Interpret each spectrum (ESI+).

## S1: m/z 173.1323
55.055 61 C4H7+
56.058 43
67.055 142 C5H7+
81.070 49 C6H9+ (loss of C7H8)
83.086 41 C6H11+ (loss of C7H6)
90.903 51
91.054 75 C7H7+ (loss of C6H10)
95.085 26 C7H11+ (loss of C6H6)
98.104 44
105.070 63 C8H9+ (loss of C5H8)
109.101 123 C8H13+ (loss of C5H4)
117.070 108 C9H9+ (loss of C4H8)
119.086 49 C9H11+ (loss of C4H6)
131.086 601 C10H11+ (loss of C3H6)
131.930 26
145.101 109 C11H13+ (loss of C2H4)
149.940 126
173.132 999 C13H17+ precursor
Identity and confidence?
The ion is C13H17+. RT = 413 s.
Structure candidates for C13H18O [M+H-H2O]+, most likely first: 2,2,3,3-tetramethyl-1H-inden-1-ol, CC1(C)c2ccccc2C(O)C1(C)C: 0.06; 1,4,4-trimethyl-2,3-dihydronaphthalen-1-ol, CC1(C)CCC(C)(O)c2ccccc21: 0.05; 2-(5,6,7,8-tetrahydronaphthalen-2-yl)propan-2-ol, CC(C)(O)c1ccc2c(c1)CCCC2: 0.04; other: 0.85

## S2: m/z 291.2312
55.055 96 C4H7+
67.055 290 C5H7+
69.070 154 C5H9+
79.054 405 C6H7+
81.070 504 C6H9+
83.086 135 C6H11+
91.054 124 C7H7+
93.070 853 C7H9+
95.085 422 C7H11+
105.070 128 C8H9+
107.085 682 C8H11+
109.101 204 C8H13+
119.085 157 C9H11+
121.101 736 C9H13+
131.085 82 C10H11+
133.101 188 C10H13+
135.117 999 C10H15+
145.101 102 C11H13+
147.117 179 C11H15+
149.132 717 C11H17+
159.117 82 C12H15+
161.133 140 C12H17+
163.112 76 C11H15O+
163.148 180 C12H19+
175.148 96 C13H19+
241.195 92 C18H25+ (loss of CH6O2)
259.206 122 C18H27O+ (loss of CH4O)
291.231 974 C19H31O2+ precursor
Identity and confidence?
The ion is C19H31O2+. Class: Fatty Acyls. RT = 415 s

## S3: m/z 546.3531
86.096 125 C5H12N+
104.107 999 C5H14NO+
146.982 130 C2H5NaO4P+
341.305 75 C21H41O3+
487.279 342 C23H45NaO7P+ (loss of C3H9N)
546.351 90 C26H54NNaO7P+ precursor
Best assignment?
C26H54NO7P, seen as [M+Na]+: LPC 18:0. Branching and the place of the chain on the backbone are not determined. Class: lysophosphatidylcholine. RT = 417 s

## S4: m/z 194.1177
58.066 199 C3H8N+
67.055 49 C5H7+
71.952 79
81.034 54 C5H5O+
81.070 88 C6H9+
93.070 75 C7H9+
95.086 87 C7H11+ (loss of C4H5NO2)
107.049 41 C7H7O+ (loss of C4H9NO)
107.085 26 C8H11+ (loss of C3H5NO2)
111.968 141
112.967 50
129.979 67
133.101 83 C10H13+ (loss of CH3NO2)
135.044 631 C8H7O2+ (loss of C3H9N)
135.117 53 C10H15+ (loss of CHNO2)
148.977 50
175.148 45
194.117 999 C11H16NO2+ precursor
What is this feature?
The ion is C11H16NO2+. RT = 417 s.
Structure candidates for C11H16NO2 [M]+, most likely first: (4-carboxyphenyl)methyl-trimethylazanium, C[N+](C)(C)Cc1ccc(C(=O)O)cc1: 0.30; other: 0.70

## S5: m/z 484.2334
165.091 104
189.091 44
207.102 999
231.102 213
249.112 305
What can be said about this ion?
Not annotated. RT = 418 s

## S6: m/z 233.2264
67.055 448 C5H7+
69.070 88 C5H9+
79.054 194 C6H7+
81.070 557 C6H9+
83.086 86 C6H11+
93.070 347 C7H9+
95.086 544 C7H11+
107.086 256 C8H11+
109.101 190 C8H13+
121.101 999 C9H13+
123.117 82 C9H15+
135.117 803 C10H15+ (loss of C7H14)
137.132 80 C10H17+ (loss of C7H12)
149.133 234 C11H17+ (loss of C6H12)
151.148 119 C11H19+ (loss of C6H10)
163.148 64 C12H19+ (loss of C5H10)
165.164 45 C12H21+ (loss of C5H8)
191.179 48 C14H23+ (loss of C3H6)
233.226 731 C17H29+ precursor
Identity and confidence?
The ion is C17H29+. RT = 418 s

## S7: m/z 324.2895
62.060 999 C2H8NO+
67.055 66 C5H7+
81.070 102 C6H9+
95.086 102 C7H11+
109.101 65 C8H13+
306.278 45 C20H36NO+ (loss of H2O)
307.262 41 C20H35O2+ (loss of NH3)
324.290 152 C20H38NO2+ precursor
What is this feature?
[M+H]+ of NAE 18:2, C20H37NO2. RT = 420 s

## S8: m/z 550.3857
86.097 233 C5H12N+
104.107 918 C5H14NO+
125.000 103 C2H6O4P+
184.073 999 C5H15NO4P+
550.385 42 C28H57NO7P+ precursor
What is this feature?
Level 3: LPC 20:1 | C28H56NO7P | [M+H]+. Double-bond position and branching are not determined. RT = 424 s

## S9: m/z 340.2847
55.055 74 C4H7+
57.070 68 C4H9+
60.045 310 C2H6NO+
67.054 47 C5H7+
69.070 168 C5H9+
81.070 109 C6H9+
83.086 166 C6H11+
93.070 39 C7H9+
95.085 111 C7H11+
97.101 161 C7H13+
107.085 34 C8H11+
109.101 67 C8H13+
111.117 55 C8H15+
114.128 85 C7H16N+
121.101 20 C9H13+
123.116 36 C9H15+
133.101 36 C10H13+
135.117 34 C10H15+
147.117 51 C11H15+
163.148 35 C12H19+
182.154 49 C11H20NO+
200.164 64 C11H22NO2+
245.227 42 C18H29+ (loss of C2H9NO3)
263.237 77 C18H31O+ (loss of C2H7NO2)
280.263 109 C18H34NO+ (loss of C2H4O2)
298.274 217 C18H36NO2+ (loss of C2H2O)
322.273 46 C20H36NO2+ (loss of H2O)
340.285 999 C20H38NO3+ precursor
Annotation?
The ion is C20H38NO3+. RT = 431 s

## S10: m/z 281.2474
55.055 214 C4H7+
57.070 609 C4H9+
67.055 543 C5H7+
68.058 90
69.070 393 C5H9+
71.086 425 C5H11+
79.054 157 C6H7+
81.070 999 C6H9+
82.073 82
83.085 413 C6H11+
93.070 100 C7H9+
95.086 711 C7H11+
96.089 175
97.101 308 C7H13+
99.080 74 C6H11O+
105.070 144 C8H9+
107.085 248 C8H11+
109.101 342 C8H13+
110.105 73
119.085 101 C9H11+
121.101 271 C9H13+
123.117 265 C9H15+
141.128 77 C9H17O+
147.117 173 C11H15+
151.111 76 C10H15O+
263.200 90
263.236 73 C18H31O+ (loss of H2O)
281.246 93 C18H33O2+ precursor
Which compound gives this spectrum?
The ion is C18H33O2+. RT = 431 s

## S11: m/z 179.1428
55.055 72 C4H7+
56.965 206
67.055 341 C5H7+
72.937 71
79.054 77 C6H7+
81.070 816 C6H9+ (loss of C6H10O)
90.948 94
91.054 117 C7H7+ (loss of C5H12O)
93.070 134 C7H9+ (loss of C5H10O)
95.085 731 C7H11+ (loss of C5H8O)
97.065 70 C6H9O+ (loss of C6H10)
97.991 99
105.070 155 C8H9+ (loss of C4H10O)
107.085 84 C8H11+ (loss of C4H8O)
109.101 248 C8H13+ (loss of C4H6O)
113.964 116
116.002 82
119.049 75
119.086 301 C9H11+ (loss of C3H8O)
121.101 129 C9H13+ (loss of C3H6O)
123.117 88 C9H15+ (loss of C3H4O)
133.101 222 C10H13+ (loss of C2H6O)
135.117 167 C10H15+ (loss of C2H4O)
138.959 77
155.975 117
156.969 173
161.132 663 C12H17+ (loss of H2O)
179.143 999 C12H19O+ precursor
Annotation?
The ion is C12H19O+. RT = 435 s

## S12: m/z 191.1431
79.054 57 C6H7+
81.070 94 C6H9+
91.054 57 C7H7+
93.070 215 C7H9+ (loss of C6H10O)
95.086 186 C7H11+ (loss of C6H8O)
105.070 94 C8H9+ (loss of C5H10O)
107.086 241 C8H11+ (loss of C5H8O)
109.065 41 C7H9O+ (loss of C6H10)
117.070 40 C9H9+ (loss of C4H10O)
119.085 41 C9H11+ (loss of C4H8O)
121.101 199 C9H13+ (loss of C4H6O)
131.086 306 C10H11+ (loss of C3H8O)
133.102 58 C10H13+ (loss of C3H6O)
135.117 89 C10H15+ (loss of C3H4O)
145.102 193 C11H13+ (loss of C2H6O)
147.117 211 C11H15+ (loss of C2H4O)
148.087 57
149.024 71
173.082 44
173.097 78
173.133 843 C13H17+ (loss of H2O)
191.143 999 C13H19O+ precursor
Annotation?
The ion is C13H19O+. RT = 439 s

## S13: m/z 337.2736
55.055 238 C4H7+
57.034 207 C3H5O+
57.070 118 C4H9+
67.055 569 C5H7+
69.070 480 C5H9+
79.054 130 C6H7+
81.070 884 C6H9+
83.086 418 C6H11+
91.054 110 C7H7+
93.070 199 C7H9+
95.086 954 C7H11+
97.101 299 C7H13+
105.070 104 C8H9+
107.086 172 C8H11+
109.101 512 C8H13+
111.117 93 C8H15+
119.086 97 C9H11+
121.101 198 C9H13+
123.117 224 C9H15+
133.101 157 C10H13+
135.117 146 C10H15+
137.132 85 C10H17+
147.117 117 C11H15+
149.133 126 C11H17+
161.133 105 C12H17+
263.237 178 C18H31O+ (loss of C3H6O2)
319.301 84
337.274 999 C21H37O3+ precursor
Best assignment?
The ion is C21H37O3+. RT = 440 s

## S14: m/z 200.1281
70.065 30 C4H8N+
74.097 420 C4H12N+
75.100 21
84.047 22
84.081 37 C5H10N+
91.054 22 C7H7+
100.076 120 C5H10NO+
117.959 235
118.960 23
119.086 26 C9H11+ (loss of CH7NO3)
120.868 24
126.091 50 C7H12NO+ (loss of C3H6O2)
131.085 24
135.945 28
135.970 113
156.101 33 C8H14NO2+ (loss of C2H4O)
158.154 35
182.118 85 C10H16NO2+ (loss of H2O)
200.129 999 C10H18NO3+ precursor
Best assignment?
The ion is C10H18NO3+. RT = 443 s

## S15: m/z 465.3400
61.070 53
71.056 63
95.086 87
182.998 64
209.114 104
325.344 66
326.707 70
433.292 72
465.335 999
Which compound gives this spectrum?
No confident match or formula. RT = 445 s

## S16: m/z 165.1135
55.055 79 C4H7+
67.055 741 C5H7+ (loss of C3H6N4)
69.070 59 C5H9+ (loss of C3H4N4)
72.937 90
79.054 95 C6H7+ (loss of C2H6N4)
81.070 999 C6H9+ (loss of C2H4N4)
83.060 256 C4H7N2+ (loss of C4H6N2)
83.086 73 C6H11+ (loss of C2H2N4)
93.070 69
95.086 688
100.025 117
105.070 55
107.060 182 C6H7N2+ (loss of C2H6N2)
109.101 397
113.964 142
115.964 219
116.972 56
119.085 85
120.081 119
123.117 87
124.087 393 C6H10N3+ (loss of C2H3N)
125.082 94 C5H9N4+ (loss of C3H4)
131.974 70
133.974 60
142.967 337
147.117 106
148.087 317 C8H10N3+ (loss of NH3)
165.113 396 C8H13N4+ precursor
Which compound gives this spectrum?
The ion is C8H13N4+. RT = 445 s

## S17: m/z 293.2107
55.055 83 C4H7+
67.055 251 C5H7+
69.070 78 C5H9+
71.086 104 C5H11+
79.054 84 C6H7+
81.070 383 C6H9+
83.086 98 C6H11+
91.054 75 C7H7+
93.070 138 C7H9+
95.049 348 C6H7O+
95.086 327 C7H11+
99.080 74 C6H11O+
107.085 87 C8H11+
109.101 146 C8H13+
119.086 81 C9H11+
121.101 118 C9H13+
123.116 77 C9H15+
135.117 97 C10H15+
137.096 87 C9H13O+
145.101 83 C11H13+
149.096 133 C10H13O+
151.112 658 C10H15O+
159.117 85 C12H15+
163.111 193 C11H15O+
177.127 91 C12H17O+
223.134 144 C13H19O3+ (loss of C5H10)
275.200 191 C18H27O2+ (loss of H2O)
293.211 999 C18H29O3+ precursor
What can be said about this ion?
The ion is C18H29O3+. RT = 446 s

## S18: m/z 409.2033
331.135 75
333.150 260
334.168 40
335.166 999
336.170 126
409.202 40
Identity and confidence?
No annotation. RT = 447 s

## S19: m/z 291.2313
55.055 110 C4H7+
67.055 251 C5H7+
69.070 138 C5H9+
79.054 337 C6H7+
81.070 439 C6H9+
83.086 111 C6H11+
91.054 97 C7H7+
93.070 752 C7H9+
95.085 402 C7H11+
97.101 81 C7H13+
105.070 114 C8H9+
107.085 606 C8H11+
109.101 195 C8H13+
119.085 187 C9H11+
121.101 707 C9H13+
133.101 178 C10H13+
135.117 839 C10H15+
145.101 77 C11H13+
147.117 185 C11H15+
149.132 610 C11H17+
159.117 75 C12H15+
161.132 147 C12H17+
163.148 206 C12H19+
175.148 105 C13H19+
235.096 74
241.195 93 C18H25+ (loss of CH6O2)
259.205 130 C18H27O+ (loss of CH4O)
291.231 999 C19H31O2+ precursor
What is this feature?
The ion is C19H31O2+. Class: Fatty Acyls. RT = 449 s

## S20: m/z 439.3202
67.055 83 C5H7+
69.070 95 C5H9+
81.070 127 C6H9+
81.930 62
93.070 93 C7H9+
95.086 125 C7H11+
97.101 92 C7H13+
107.086 99 C8H11+
109.102 266 C8H13+
111.117 141 C8H15+
133.102 105 C10H13+
135.117 62 C10H15+
165.091 999 C10H13O2+
293.211 104 C18H29O3+
337.206 103
Annotation?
The ion is C29H43O3+. RT = 450 s

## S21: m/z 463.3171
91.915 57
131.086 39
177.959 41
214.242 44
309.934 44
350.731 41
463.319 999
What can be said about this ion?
No annotation. RT = 459 s

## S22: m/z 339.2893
55.055 306 C4H7+
57.034 215 C3H5O+
57.070 283 C4H9+
67.055 255 C5H7+
69.070 701 C5H9+
71.086 179 C5H11+
79.055 82 C6H7+
81.070 506 C6H9+
83.086 608 C6H11+
85.101 77 C6H13+
93.070 213 C7H9+
95.085 472 C7H11+
97.065 71 C6H9O+
97.101 452 C7H13+
107.085 79 C8H11+
109.101 268 C8H13+
111.080 39 C7H11O+
111.117 169 C8H15+
121.101 322 C9H13+
123.117 46 C9H15+
125.096 53 C8H13O+
135.117 306 C10H15+
137.132 37 C10H17+
149.133 70 C11H17+
163.148 62 C12H19+
247.244 52
265.254 63
339.290 999 C21H39O3+ precursor
Which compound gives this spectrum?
Ion C21H39O3+, likely [M+H-H2O]+ of C21H40O4; structure open. RT = 469 s

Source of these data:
Source given for the study: C57BL/6N
Acquired on: Q Exactive
Preparation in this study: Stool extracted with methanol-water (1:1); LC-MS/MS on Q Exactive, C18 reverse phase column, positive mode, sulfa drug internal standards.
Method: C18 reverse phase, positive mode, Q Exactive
Time: surgery
Extract: methanol-water (1:1)
Latitude and longitude as deposited: 42.06 N, 87.67 W
Material: control food
Title: ONR Primary - Stool
